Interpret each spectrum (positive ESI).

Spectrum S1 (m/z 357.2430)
BIG PEAKS	151.0756 [C9H11O2+]
MID-SIZE PEAKS	95.0859 [C7H11+] 177.0914 [C11H13O2+ (C12H20O lost)] 191.1072 [C12H15O2+ (C11H18O lost)] 357.2437 [C23H33O3+ (precursor)]
SMALL PEAKS	107.0859 [C8H11+] 121.1009 [C9H13+] 123.1177 [C9H15+] 147.1171 [C11H15+] 149.1324 [C11H17+] 152.0792 175.1126 [C12H15O+ (C11H18O2 lost)] 203.1067 [C13H15O2+ (C10H18O lost)] 286.3172 290.0572 339.2320 [C23H31O2+ (H2O lost)]
Call: Ion formula C23H33O3+; adduct and structure open. Eluted at 6.5 min.

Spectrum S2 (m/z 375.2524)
BIG PEAKS	151.0760 [C9H11O2+] 177.0914 [C11H13O2+ (C12H22O2 lost)] 191.1066 [C12H15O2+ (C11H20O2 lost)]
MID-SIZE PEAKS	137.0597 [C8H9O2+] 189.0916 [C12H13O2+ (C11H22O2 lost)] 205.1230 [C13H17O2+ (C10H18O2 lost)] 333.1751 351.1859
SMALL PEAKS	95.0855 [C7H11+] 104.0064 106.0499 150.0682 152.0824 318.0921 352.1873 375.2514 [C23H35O4+ (precursor)]
Call: Ion C23H35O4+, likely [M+H]+ of C23H34O4; structure open. Eluted at 6.5 min.
Chance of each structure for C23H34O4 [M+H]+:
CC(=CCCC1(C)CCc2cc(O)c(C)c(C)c2O1)CCCC(C)C(=O)O 0.31
COc1cc(C)c2c(c1)CCC(C)(CCCC(C)CC=CC(C)C(=O)O)O2 (in silico) 0.03
something else 0.66

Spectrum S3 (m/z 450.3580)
BIG PEAKS	85.0287 [C4H5O2+]
MID-SIZE PEAKS	60.0813 [C3H10N+] 67.0547 [C5H7+] 81.0702 [C6H9+] 95.0856 [C7H11+] 450.3588 [C27H48NO4+ (precursor)]
SMALL PEAKS	55.0549 69.0704 [C5H9+] 83.0858 [C6H11+] 109.1015 [C8H13+] 144.1019
Call: Ion formula C27H48NO4+; adduct and structure open. Class: Fatty Acyls. Eluted at 6.5 min.

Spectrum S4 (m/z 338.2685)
BIG PEAKS	81.0703 [C6H9+] 338.2693 [C20H36NO3+ (precursor)]
MID-SIZE PEAKS	60.0449 [C2H6NO+] 67.0547 [C5H7+] 69.0703 [C5H9+] 95.0857 [C7H11+] 100.1122 [C6H14N+] 109.1014 [C8H13+] 296.2582 [C18H34NO2+ (C2H2O lost)]
SMALL PEAKS	55.0548 [C4H7+] 57.0340 [C3H5O+] 83.0858 [C6H11+] 93.0702 [C7H9+] 97.1016 [C7H13+] 107.0858 [C8H11+] 121.1014 [C9H13+] 123.1173 [C9H15+] 133.1014 [C10H13+] 135.1169 [C10H15+] 238.1808 [C14H24NO2+ (C6H12O lost)] 261.2220 [C18H29O+ (C2H7NO2 lost)] 278.2481 [C18H32NO+ (C2H4O2 lost)]
Call: Ion formula C20H36NO3+; adduct and structure open. Eluted at 6.8 min.

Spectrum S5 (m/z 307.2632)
BIG PEAKS	81.0700 [C6H9+] 95.0856 [C7H11+]
MID-SIZE PEAKS	55.0547 [C4H7+] 62.0658 67.0547 [C5H7+] 69.0703 [C5H9+] 83.0858 [C6H11+] 106.0470 107.0853 [C8H11+] 109.1014 [C8H13+ (C12H22O2 lost)] 146.8899 147.1176 [C11H15+ (C9H20O2 lost)] 208.8323 283.1577 284.1621 296.0859 301.1665
Call: Ion formula C20H35O2+; adduct and structure open. Eluted at 7.0 min.

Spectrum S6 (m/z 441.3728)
BIG PEAKS	95.0856 [C7H11+] 109.1016 [C8H13+]
MID-SIZE PEAKS	81.0702 [C6H9+] 93.0700 [C7H9+] 107.0856 [C8H11+] 111.0804 [C7H11O+] 121.1015 [C9H13+] 123.1169 [C9H15+] 133.1014 [C10H13+] 135.1169 [C10H15+] 149.1330 [C11H17+] 161.1327 [C12H17+] 163.1485 [C12H19+] 175.1483 [C13H19+] 203.1798 [C15H23+] 229.1939 257.2261 [C19H29+ (C11H20O2 lost)] 423.3641 [C30H47O+ (H2O lost)] 441.3737 [C30H49O2+ (precursor)]
SMALL PEAKS	139.1119 [C9H15O+] 147.1170 [C11H15+] 195.1755 [C13H23O+]
Call: Ion C30H49O2+, likely [M+H]+ of C30H48O2; structure open. Class: Prenol lipids. Eluted at 7.0 min.
Chance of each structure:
Soyaspongenol C, CC1(C)C=CC2(C)CCC3(C)C(=CCC4C5(C)CCC(O)C(C)(CO)C5CCC43C)C2C1 as [M+H]+ 0.29
soyasapogenol B, CC1(C)CC(O)C2(C)CCC3(C)C(=CCC4C5(C)CCC(O)C(C)(CO)C5CCC43C)C2C1 as [M+H-H2O]+ 0.08
CC1C(=O)CCC2C1(C)CCC1C2(C)CCC2(C)C3CC(C)(CO)CCC3(CO)CCC12C as [M+H-H2O]+ 0.03
something else 0.60

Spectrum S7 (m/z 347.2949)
BIG PEAKS	123.0443 [C7H7O2+]
SMALL PEAKS	124.0480 347.2918 [C23H39O2+ (precursor)]
Call: Ion formula C23H39O2+; adduct and structure open. Eluted at 7.1 min.
Chance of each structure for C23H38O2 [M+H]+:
2-heptadecylcyclohexa-2,5-diene-1,4-dione, CCCCCCCCCCCCCCCCCC1=CC(=O)C=CC1=O 0.28
4-[(Z)-heptadec-10-enyl]benzene-1,2-diol, CCCCCCC=CCCCCCCCCCc1ccc(O)c(O)c1 0.09
heptadecenylresorcinol, CCCCCCCCCCCCCCCC=Cc1c(O)cccc1O 0.03
something else 0.60

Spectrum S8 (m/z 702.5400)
BIG PEAKS	89.0599 133.0862 184.0736 [C5H15NO4P+]
MID-SIZE PEAKS	86.0967 [C5H12N+] 177.1124
SMALL PEAKS	59.0497 [C3H7O+] 87.0442 [C4H7O2+] 282.3029 529.3941
Call: Level 4: C39H77NO7P+. Eluted at 7.3 min.

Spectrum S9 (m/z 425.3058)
BIG PEAKS	151.0755 [C9H11O2+]
MID-SIZE PEAKS	191.1069 [C12H15O2+] 425.3046 [C28H41O3+ (precursor)]
SMALL PEAKS	81.0702 [C6H9+] 94.9839 95.0856 [C7H11+] 107.0857 [C8H11+] 109.1015 [C8H13+] 161.1327 [C12H17+] 177.0912 [C11H13O2+] 205.1231 [C13H17O2+] 244.7779
Call: Ion formula C28H41O3+; adduct and structure open. Eluted at 7.6 min.

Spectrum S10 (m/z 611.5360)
BIG PEAKS	115.0868 [C5H11N2O+]
MID-SIZE PEAKS	70.0656 [C4H8N+] 351.3023 [C21H39N2O2+]
SMALL PEAKS	57.0703 116.0709 [C5H10NO2+] 365.3153 369.3124 [C21H41N2O3+] 383.3292 [C22H43N2O3+] 611.5339 [C36H71N2O5+ (precursor)]
Call: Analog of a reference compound (CCCCCCCCCCCCCCC(=O)OC(CCCCCCC)CCCCCCC(=O)NC(CCCN)C(=O)O); mass difference +14.0157, +CH2. Ion C36H71N2O5+, neutral C36H70N2O5. Likely change: one more CH2 (methylated form or homolog). The link is tentative. Eluted at 7.9 min.

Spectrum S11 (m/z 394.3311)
BIG PEAKS	86.0966 [C5H12N+] 132.1021 [C6H14NO2+]
MID-SIZE PEAKS	123.0441 [C7H7O2+]
SMALL PEAKS	67.0546 [C5H7+] 81.0700 [C6H9+] 83.0857 [C6H11+] 95.0857 [C7H11+] 325.2119
Call: Lipid FA 18:2 amide of leucine (C24H43NO3, [M+H]+), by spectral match. Eluted at 7.9 min.

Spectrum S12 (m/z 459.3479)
BIG PEAKS	165.0913 [C10H13O2+]
MID-SIZE PEAKS	205.1226 [C13H17O2+]
SMALL PEAKS	69.0703 [C5H9+] 81.0702 [C6H9+] 93.0702 95.0856 [C7H11+] 97.1013 [C7H13+] 123.1169 134.9822 149.0965 [C10H13O+] 163.1115 [C11H15O+] 177.0919 [C11H13O2+] 177.1116 191.1070 [C12H15O2+] 203.1080 365.3016 419.1202 441.3343
Call: Ion formula C29H47O4+; adduct and structure open. Class: Prenol lipids. Eluted at 7.9 min.

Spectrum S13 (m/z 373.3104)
BIG PEAKS	81.0702 [C6H9+] 95.0857 [C7H11+] 109.1015 [C8H13+] 121.1014 [C9H13+] 135.1170 [C10H15+] 149.1328 [C11H17+] 373.3107 [C25H41O2+ (precursor)]
MID-SIZE PEAKS	67.0549 [C5H7+] 93.0700 [C7H9+] 107.0859 [C8H11+] 114.9996 123.1170 [C9H15+] 159.1166 [C12H15+] 163.1118 [C11H15O+] 163.1489 [C12H19+] 177.1285 [C12H17O+ (C13H24O lost)] 209.1547 [C13H21O2+ (C12H20 lost)] 323.2738 [C24H35+ (CH6O2 lost)] 333.1720
Call: Ion formula C25H41O2+; adduct and structure open. Eluted at 7.9 min.
Chance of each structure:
COC(=O)CCC(C)C1CCC2C3CCC4CC(O)CCC4(C)C3CCC12C as [M+H-H2O]+ 0.38
COC(=O)CCC(C)C1CCC2C3CCC4CCCCC4(C)C3=CCC12C as [M+H]+ 0.07
COC(=O)CCC(C)C1CCC2C3CCC4CCC(O)CC4(C)C3CCC12C as [M+H-H2O]+ 0.03
CC(CCC(=O)OCO)C1CCC2C3CCC4CCCCC4(C)C3CCC12C as [M+H-H2O]+ 0.03
COC(=O)CCC(C)C1CCC2C3CCC4(O)CCCCC4(C)C3CCC12C as [M+H-H2O]+ 0.03
something else 0.46

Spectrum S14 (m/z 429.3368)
BIG PEAKS	191.1069 [C12H15O2+]
MID-SIZE PEAKS	151.0756 [C9H11O2+] 175.1119 [C12H15O+] 177.0911 [C11H13O2+] 189.1273 [C13H17O+] 205.1225 [C13H17O2+]
SMALL PEAKS	69.0703 [C5H9+] 91.9269 95.0855 [C7H11+] 135.0806 [C9H11O+] 161.0966 [C11H13O+] 163.1124 165.0912 [C10H13O2+] 187.1123 206.1264 429.3345 [C28H45O3+ (precursor)]
Call: Ion formula C28H45O3+; adduct and structure open. Class: Prenol lipids. Eluted at 8.2 min.

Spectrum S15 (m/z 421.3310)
BIG PEAKS	123.0442 [C7H7O2+]
MID-SIZE PEAKS	389.3067 [C25H41O3+ (CH4O lost)]
SMALL PEAKS	57.0704 81.0699 95.0859 155.0108 167.0000
Call: Ion C26H45O4+, likely [M+H]+ of C26H44O4; structure open. Eluted at 8.3 min.

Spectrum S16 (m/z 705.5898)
BIG PEAKS	184.0737 [C5H15NO4P+]
SMALL PEAKS	59.0496 [C3H7O+] 86.0968 [C5H12N+] 124.9999
Call: Lipid: SM 34:0;O2 (C39H81N2O6P, [M+H]+). Only the total of carbons and double bonds is known. Eluted at 8.6 min.

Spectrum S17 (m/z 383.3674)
BIG PEAKS	109.1016 [C8H13+] 161.1330 [C12H17+] 383.3677 [C28H47+ (precursor)]
MID-SIZE PEAKS	95.0856 [C7H11+] 97.1014 [C7H13+] 135.1172 [C10H15+] 147.1170 [C11H15+]
SMALL PEAKS	71.0860 [C5H11+] 81.0701 [C6H9+] 83.0857 [C6H11+] 106.9659 119.0860 [C9H11+] 121.1011 [C9H13+] 123.1172 [C9H15+] 159.1167 [C12H15+] 175.1488 [C13H19+] 189.1634 [C14H21+ (C14H26 lost)] 211.0220 239.9444
Call: Ion formula C28H47+; adduct and structure open. Class: Steroids and steroid derivatives. Eluted at 8.7 min.

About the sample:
Organism or sample type: Mus musculus
Acquired on: Q Exactive
Material: colon
Method: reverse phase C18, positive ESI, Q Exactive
Extract: methanol-water (1:1)
Title: ABX 3D Mouse Plates 1-16
